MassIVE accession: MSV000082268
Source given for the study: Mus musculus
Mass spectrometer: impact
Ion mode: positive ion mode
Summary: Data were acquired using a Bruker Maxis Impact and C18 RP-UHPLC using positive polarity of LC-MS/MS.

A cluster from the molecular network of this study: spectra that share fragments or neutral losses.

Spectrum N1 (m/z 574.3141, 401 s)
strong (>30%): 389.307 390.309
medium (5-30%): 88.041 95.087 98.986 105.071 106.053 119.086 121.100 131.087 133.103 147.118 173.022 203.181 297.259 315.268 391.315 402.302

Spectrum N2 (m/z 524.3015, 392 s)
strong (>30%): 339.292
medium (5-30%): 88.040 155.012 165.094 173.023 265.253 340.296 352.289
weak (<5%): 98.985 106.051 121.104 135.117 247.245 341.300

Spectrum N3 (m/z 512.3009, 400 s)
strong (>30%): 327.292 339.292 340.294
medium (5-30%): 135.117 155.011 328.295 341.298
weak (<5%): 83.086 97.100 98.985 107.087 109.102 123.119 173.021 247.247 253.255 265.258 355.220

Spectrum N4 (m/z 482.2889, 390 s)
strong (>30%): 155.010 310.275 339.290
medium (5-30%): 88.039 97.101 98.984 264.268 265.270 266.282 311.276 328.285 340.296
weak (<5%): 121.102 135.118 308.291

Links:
N1 = N2 +C4H2 (50.013)
N2 = N4 +C2H2O (42.013)
N2 = N3 +C (12.001)

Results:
N2: Tentative: LPS 18:1 (C24H46NO9P, [M+H]+).
N1: The ion is C28H49NO9P+. Class: Glycerophospholipids.
N4: analog of N2 with -C2H2O: C22H44NO8P as [M+H]+ (level 3).
N3: Propagated from N2 (-C): C23H46NO9P as [M+H]+.
